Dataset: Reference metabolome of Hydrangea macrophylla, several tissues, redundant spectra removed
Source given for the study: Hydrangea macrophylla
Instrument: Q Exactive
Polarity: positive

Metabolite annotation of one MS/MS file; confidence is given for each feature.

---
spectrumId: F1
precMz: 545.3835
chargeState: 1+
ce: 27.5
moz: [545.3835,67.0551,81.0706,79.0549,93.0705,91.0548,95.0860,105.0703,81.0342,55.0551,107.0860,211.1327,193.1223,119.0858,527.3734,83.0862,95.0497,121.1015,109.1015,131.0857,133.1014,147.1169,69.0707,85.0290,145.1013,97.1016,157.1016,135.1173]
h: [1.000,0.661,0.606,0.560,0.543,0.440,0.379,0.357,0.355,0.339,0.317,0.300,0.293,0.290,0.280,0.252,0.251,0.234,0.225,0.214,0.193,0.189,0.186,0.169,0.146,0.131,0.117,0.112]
assignment: ["precursor","C5H7+","C6H9+","C6H7+","C7H9+","C7H7+","C7H11+","C8H9+","C5H5O+","C4H7+","C8H11+","C12H19O3+","C12H17O2+","C9H11+","C33H51O5+ loss of H2O","C6H11+","C6H7O+","C9H13+","C8H13+","C10H11+","C10H13+","C11H15+","C5H9+","C4H5O2+","C11H13+","C7H13+","C12H13+","C10H15+"]
Result: The ion is C33H53O6+.

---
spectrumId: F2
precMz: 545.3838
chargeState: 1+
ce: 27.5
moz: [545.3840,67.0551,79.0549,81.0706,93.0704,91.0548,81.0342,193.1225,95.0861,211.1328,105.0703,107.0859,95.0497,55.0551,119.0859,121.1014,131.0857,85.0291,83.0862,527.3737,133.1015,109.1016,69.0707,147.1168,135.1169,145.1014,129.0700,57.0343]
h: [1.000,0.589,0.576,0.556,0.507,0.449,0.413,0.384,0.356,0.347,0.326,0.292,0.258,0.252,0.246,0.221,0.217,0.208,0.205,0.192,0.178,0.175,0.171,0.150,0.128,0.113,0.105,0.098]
assignment: ["precursor","C5H7+","C6H7+","C6H9+","C7H9+","C7H7+","C5H5O+","C12H17O2+","C7H11+","C12H19O3+","C8H9+","C8H11+","C6H7O+","C4H7+","C9H11+","C9H13+","C10H11+","C4H5O2+","C6H11+","C33H51O5+ loss of H2O","C10H13+","C8H13+","C5H9+","C11H15+","C10H15+","C11H13+","C10H9+","C3H5O+"]
Result: The ion is C33H53O6+.

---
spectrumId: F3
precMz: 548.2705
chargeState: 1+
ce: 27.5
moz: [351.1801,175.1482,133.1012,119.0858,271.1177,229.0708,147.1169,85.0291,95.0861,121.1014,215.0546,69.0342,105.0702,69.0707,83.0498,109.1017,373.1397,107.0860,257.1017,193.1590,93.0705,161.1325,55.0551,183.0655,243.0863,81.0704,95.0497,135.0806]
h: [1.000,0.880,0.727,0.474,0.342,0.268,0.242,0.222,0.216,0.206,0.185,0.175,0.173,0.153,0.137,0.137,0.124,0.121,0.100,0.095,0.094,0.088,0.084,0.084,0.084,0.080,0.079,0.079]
assignment: ["C19H27O6+ loss of C6H15NO6","C13H19+","C10H13+","C9H11+","C13H19O6+","C10H13O6+","C11H15+","C4H5O2+","C7H11+","C9H13+","C9H11O6+","C4H5O+","C8H9+","C5H9+","C5H7O+","C8H13+",null,"C8H11+","C12H17O6+","C13H21O+","C7H9+","C12H17+","C4H7+","C9H11O4+","C11H15O6+","C6H9+","C6H7O+","C9H11O+"]
Result: Likely formula C25H38O12 ([M+NH4]+, ion C25H42NO12+).

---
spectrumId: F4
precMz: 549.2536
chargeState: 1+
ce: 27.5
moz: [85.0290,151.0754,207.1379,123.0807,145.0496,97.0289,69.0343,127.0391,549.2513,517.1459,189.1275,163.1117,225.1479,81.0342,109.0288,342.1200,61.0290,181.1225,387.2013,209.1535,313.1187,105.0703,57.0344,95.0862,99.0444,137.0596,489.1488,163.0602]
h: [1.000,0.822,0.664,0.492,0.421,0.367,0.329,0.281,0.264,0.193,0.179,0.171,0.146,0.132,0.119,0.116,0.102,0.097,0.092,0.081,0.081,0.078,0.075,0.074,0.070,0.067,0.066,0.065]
assignment: ["C4H5O2+","C9H11O2+","C13H19O2+","C8H11O+","C6H9O4+","C5H5O2+","C4H5O+","C6H7O3+","precursor",null,"C13H17O+","C11H15O+",null,"C5H5O+","C6H5O2+",null,"C2H5O2+","C11H17O2+","C19H31O8+ loss of C6H10O5","C13H21O2+",null,"C8H9+","C3H5O+","C7H11+","C5H7O2+","C8H9O2+",null,"C6H11O5+"]
Result: The ion is C25H41O13+.

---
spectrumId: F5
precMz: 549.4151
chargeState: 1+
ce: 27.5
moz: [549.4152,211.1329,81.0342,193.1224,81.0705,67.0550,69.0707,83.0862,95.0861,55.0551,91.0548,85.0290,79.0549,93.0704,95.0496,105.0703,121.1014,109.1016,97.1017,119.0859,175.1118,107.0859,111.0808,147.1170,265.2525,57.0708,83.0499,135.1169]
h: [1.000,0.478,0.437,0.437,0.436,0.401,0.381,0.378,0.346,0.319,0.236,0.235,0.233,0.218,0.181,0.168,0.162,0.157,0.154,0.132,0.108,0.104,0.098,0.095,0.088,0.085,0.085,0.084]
assignment: ["precursor","C12H19O3+","C5H5O+","C12H17O2+","C6H9+","C5H7+","C5H9+","C6H11+","C7H11+","C4H7+","C7H7+","C4H5O2+","C6H7+","C7H9+","C6H7O+","C8H9+","C9H13+","C8H13+","C7H13+","C9H11+","C12H15O+","C8H11+","C7H11O+","C11H15+","C18H33O+","C4H9+","C5H7O+","C10H15+"]
Result: The ion is C33H57O6+. Likely class: Glycerolipids.

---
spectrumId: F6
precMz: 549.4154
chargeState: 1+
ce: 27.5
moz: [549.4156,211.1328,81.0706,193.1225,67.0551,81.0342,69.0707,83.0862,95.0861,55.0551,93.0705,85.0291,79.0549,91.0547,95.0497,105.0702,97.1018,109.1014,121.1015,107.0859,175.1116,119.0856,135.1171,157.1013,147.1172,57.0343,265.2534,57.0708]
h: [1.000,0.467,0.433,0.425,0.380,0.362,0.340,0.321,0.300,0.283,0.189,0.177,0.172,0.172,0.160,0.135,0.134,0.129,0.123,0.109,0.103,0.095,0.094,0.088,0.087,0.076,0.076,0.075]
assignment: ["precursor","C12H19O3+","C6H9+","C12H17O2+","C5H7+","C5H5O+","C5H9+","C6H11+","C7H11+","C4H7+","C7H9+","C4H5O2+","C6H7+","C7H7+","C6H7O+","C8H9+","C7H13+","C8H13+","C9H13+","C8H11+","C12H15O+","C9H11+","C10H15+","C12H13+","C11H15+","C3H5O+","C18H33O+","C4H9+"]
Result: The ion is C33H57O6+. Likely class: Glycerolipids.

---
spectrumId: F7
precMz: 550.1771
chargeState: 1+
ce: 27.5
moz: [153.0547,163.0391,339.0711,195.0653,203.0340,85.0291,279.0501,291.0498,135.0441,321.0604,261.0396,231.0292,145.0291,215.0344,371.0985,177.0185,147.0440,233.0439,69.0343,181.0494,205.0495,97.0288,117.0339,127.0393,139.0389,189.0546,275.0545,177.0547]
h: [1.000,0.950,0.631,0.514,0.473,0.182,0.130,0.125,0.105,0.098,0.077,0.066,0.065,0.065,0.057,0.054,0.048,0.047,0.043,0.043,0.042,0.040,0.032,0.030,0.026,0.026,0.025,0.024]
assignment: ["C8H9O3+","C9H7O3+","C15H15O9+","C10H11O4+","C11H7O4+","C4H5O2+","C13H11O7+","C14H11O7+","C8H7O2+",null,"C13H9O6+","C12H7O5+","C9H5O2+","C12H7O4+","C16H19O10+ loss of C6H13NO5","C9H5O4+","C9H7O2+",null,"C4H5O+","C9H9O4+","C11H9O4+","C5H5O2+",null,null,null,null,null,null]
Result: Likely formula C22H28O15 ([M+NH4]+, ion C22H32NO15+).

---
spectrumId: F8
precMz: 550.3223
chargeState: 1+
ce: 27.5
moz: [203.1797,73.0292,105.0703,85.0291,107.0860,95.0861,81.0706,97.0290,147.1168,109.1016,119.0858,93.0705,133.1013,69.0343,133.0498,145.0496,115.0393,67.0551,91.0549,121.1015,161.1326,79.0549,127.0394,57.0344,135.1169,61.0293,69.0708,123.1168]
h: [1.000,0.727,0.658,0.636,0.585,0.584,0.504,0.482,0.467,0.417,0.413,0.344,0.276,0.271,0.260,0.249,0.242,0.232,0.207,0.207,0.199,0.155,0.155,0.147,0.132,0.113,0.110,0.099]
assignment: ["C15H23+","C3H5O2+","C8H9+","C4H5O2+","C8H11+","C7H11+","C6H9+","C5H5O2+","C11H15+","C8H13+","C9H11+","C7H9+","C10H13+","C4H5O+","C5H9O4+","C6H9O4+","C5H7O3+","C5H7+","C7H7+","C9H13+","C12H17+","C6H7+","C6H7O3+","C3H5O+","C10H15+","C2H5O2+","C5H9+","C9H15+"]
Result: Likely formula C26H44O11 ([M+NH4]+, ion C26H48NO11+). Likely class: Prenol lipids.

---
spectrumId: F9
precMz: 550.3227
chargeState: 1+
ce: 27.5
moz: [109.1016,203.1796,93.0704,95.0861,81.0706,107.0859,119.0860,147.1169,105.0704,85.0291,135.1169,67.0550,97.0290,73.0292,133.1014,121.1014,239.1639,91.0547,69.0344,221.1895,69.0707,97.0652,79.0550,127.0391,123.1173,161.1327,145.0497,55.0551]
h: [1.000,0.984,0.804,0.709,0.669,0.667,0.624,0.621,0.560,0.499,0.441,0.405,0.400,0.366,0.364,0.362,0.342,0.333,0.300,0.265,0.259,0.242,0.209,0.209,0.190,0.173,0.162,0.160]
assignment: ["C8H13+","C15H23+","C7H9+","C7H11+","C6H9+","C8H11+","C9H11+","C11H15+","C8H9+","C4H5O2+","C10H15+","C5H7+","C5H5O2+","C3H5O2+","C10H13+","C9H13+","C14H23O3+","C7H7+","C4H5O+",null,"C5H9+","C6H9O+","C6H7+","C6H7O3+","C9H15+","C12H17+","C6H9O4+","C4H7+"]
Result: Likely formula C26H44O11 ([M+NH4]+, ion C26H48NO11+).

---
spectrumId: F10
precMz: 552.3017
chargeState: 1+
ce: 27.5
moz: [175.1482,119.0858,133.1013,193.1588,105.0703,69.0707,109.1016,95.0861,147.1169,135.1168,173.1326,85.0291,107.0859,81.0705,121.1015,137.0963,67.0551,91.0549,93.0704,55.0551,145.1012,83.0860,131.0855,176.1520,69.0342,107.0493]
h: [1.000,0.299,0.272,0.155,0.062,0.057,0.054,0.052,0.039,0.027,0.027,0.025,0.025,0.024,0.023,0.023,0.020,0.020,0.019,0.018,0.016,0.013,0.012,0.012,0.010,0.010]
assignment: ["C13H19+","C9H11+","C10H13+","C13H21O+","C8H9+","C5H9+","C8H13+","C7H11+",null,null,null,null,null,null,null,null,null,null,null,null,null,null,null,null,null,null]
Result: Likely formula C25H42O12 ([M+NH4]+, ion C25H46NO12+). Likely class: Prenol lipids.
Candidates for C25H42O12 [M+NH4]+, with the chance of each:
23% CC1=C(C=CC(C)OC2OC(CO)C(O)C(O)C2O)C(C)(C)CC(OC2OC(CO)C(O)C(O)C2O)C1
6% 3-hydroxy-beta-ionol 3-[glucosyl-(1->6)-glucoside], CC1=C(C=CC(C)O)C(C)(C)CC(OC2OC(COC3OC(CO)C(O)C(O)C3O)C(O)C(O)C2O)C1
71% none of these

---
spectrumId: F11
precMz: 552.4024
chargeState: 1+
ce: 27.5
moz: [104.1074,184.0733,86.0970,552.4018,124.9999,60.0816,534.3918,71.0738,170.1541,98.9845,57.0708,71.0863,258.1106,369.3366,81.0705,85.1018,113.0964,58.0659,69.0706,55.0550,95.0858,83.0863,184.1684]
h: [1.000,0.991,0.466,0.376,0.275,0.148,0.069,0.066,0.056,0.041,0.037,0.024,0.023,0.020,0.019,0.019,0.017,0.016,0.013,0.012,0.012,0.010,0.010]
assignment: ["C5H14NO+","C5H15NO4P+","C5H12N+","precursor","C2H6O4P+","C3H10N+","C28H57NO6P+ loss of H2O",null,"C10H20NO+","H4O4P+",null,null,null,null,null,null,null,null,null,null,null,null,null]
Result: Lipid: LPC 20:0 (C28H58NO7P, [M+H]+).

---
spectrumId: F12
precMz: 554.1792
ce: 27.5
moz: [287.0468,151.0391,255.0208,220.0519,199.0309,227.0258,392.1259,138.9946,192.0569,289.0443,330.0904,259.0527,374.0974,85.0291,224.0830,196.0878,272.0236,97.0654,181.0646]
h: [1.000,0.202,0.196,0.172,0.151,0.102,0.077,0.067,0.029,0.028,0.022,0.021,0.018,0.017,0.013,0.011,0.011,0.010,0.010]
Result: No confident match or formula.

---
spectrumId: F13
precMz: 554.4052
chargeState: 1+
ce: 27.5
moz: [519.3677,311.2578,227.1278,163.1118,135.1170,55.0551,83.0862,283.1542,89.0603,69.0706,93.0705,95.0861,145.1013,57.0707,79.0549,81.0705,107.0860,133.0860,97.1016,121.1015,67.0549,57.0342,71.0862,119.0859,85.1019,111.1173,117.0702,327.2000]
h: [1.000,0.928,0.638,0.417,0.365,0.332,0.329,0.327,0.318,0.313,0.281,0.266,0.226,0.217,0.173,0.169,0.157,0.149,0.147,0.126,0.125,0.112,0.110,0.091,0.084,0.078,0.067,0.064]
assignment: ["C31H51O6+ loss of H2O + NH3",null,"C12H19O4+","C11H15O+","C10H15+","C4H7+","C6H11+","C15H23O5+",null,"C5H9+","C7H9+","C7H11+","C11H13+","C4H9+","C6H7+","C6H9+","C8H11+",null,"C7H13+","C9H13+","C5H7+","C3H5O+","C5H11+","C9H11+","C6H13+","C8H15+","C9H9+",null]
Result: Likely formula C31H52O7 ([M+NH4]+, ion C31H56NO7+). Likely class: Glycerolipids.

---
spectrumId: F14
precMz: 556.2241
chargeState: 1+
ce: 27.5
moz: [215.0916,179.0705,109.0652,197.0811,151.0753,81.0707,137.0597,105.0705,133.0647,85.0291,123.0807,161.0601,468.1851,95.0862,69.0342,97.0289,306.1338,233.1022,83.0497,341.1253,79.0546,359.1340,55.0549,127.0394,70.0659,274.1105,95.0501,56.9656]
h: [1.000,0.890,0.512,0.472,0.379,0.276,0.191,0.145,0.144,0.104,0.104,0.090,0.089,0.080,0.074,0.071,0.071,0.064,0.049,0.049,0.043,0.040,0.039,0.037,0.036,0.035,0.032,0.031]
assignment: ["C10H15O5+","C10H11O3+","C7H9O+","C10H13O4+","C9H11O2+","C6H9+","C8H9O2+","C8H9+","C9H9O+","C4H5O2+","C8H11O+","C10H9O2+",null,"C7H11+","C4H5O+","C5H5O2+",null,"C10H17O6+","C5H7O+",null,"C6H7+","C16H23O9+ loss of C6H15NO6",null,null,null,null,null,null]
Result: Likely formula C22H34O15 ([M+NH4]+, ion C22H38NO15+). Likely class: Prenol lipids.

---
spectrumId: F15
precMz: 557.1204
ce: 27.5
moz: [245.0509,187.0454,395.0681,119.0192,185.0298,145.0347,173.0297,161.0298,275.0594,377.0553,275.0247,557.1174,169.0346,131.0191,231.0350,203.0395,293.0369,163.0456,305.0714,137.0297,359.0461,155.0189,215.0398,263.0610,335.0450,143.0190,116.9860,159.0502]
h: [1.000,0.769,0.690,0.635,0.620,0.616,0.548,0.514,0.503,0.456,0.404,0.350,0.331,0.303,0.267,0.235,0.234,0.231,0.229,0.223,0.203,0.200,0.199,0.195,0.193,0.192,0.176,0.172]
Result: Unknown.

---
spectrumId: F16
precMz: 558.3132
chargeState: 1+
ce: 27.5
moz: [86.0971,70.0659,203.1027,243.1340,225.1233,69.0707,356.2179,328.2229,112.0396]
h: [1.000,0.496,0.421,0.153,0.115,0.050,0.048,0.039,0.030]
assignment: ["C5H12N+","C4H8N+","C8H15N2O4+","C11H19N2O4+","C11H17N2O3+","C5H9+","C17H30N3O5+",null,null]
Result: Likely formula C25H43N5O9 ([M+H]+, ion C25H44N5O9+).

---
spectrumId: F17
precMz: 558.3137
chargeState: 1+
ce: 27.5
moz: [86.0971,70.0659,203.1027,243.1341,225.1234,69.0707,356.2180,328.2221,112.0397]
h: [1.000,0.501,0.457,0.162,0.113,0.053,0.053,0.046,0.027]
assignment: ["C5H12N+","C4H8N+","C8H15N2O4+","C11H19N2O4+","C11H17N2O3+","C5H9+","C17H30N3O5+",null,null]
Result: Likely formula C25H43N5O9 ([M+H]+, ion C25H44N5O9+).

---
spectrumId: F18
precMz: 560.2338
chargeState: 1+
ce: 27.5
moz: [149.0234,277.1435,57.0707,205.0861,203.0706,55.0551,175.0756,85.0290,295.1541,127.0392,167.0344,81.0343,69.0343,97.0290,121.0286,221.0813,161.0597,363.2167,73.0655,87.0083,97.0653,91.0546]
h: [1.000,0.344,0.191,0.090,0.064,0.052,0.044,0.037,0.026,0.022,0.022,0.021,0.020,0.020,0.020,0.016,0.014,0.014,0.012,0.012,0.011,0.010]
assignment: ["C8H5O3+","C16H21O4+","C4H9+","C12H13O3+","C12H11O3+","C4H7+","C11H11O2+",null,null,null,null,null,null,null,null,null,null,null,null,null,null,null]
Result: Likely formula C25H34O13 ([M+NH4]+, ion C25H38NO13+).

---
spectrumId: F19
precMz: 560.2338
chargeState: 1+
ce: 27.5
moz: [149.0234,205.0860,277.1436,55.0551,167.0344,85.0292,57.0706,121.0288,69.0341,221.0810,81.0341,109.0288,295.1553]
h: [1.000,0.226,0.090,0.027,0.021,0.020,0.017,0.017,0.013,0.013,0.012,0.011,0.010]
assignment: ["C8H5O3+","C12H13O3+","C16H21O4+",null,null,null,null,null,null,null,null,null,null]
Result: Likely formula C25H34O13 ([M+NH4]+, ion C25H38NO13+).

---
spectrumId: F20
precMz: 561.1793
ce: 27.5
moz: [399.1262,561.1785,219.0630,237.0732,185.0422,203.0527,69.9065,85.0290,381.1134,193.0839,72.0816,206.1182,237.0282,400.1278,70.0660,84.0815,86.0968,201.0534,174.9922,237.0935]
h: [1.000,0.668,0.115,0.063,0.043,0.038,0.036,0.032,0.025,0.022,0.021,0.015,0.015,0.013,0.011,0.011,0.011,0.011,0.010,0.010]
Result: No confident match or formula.
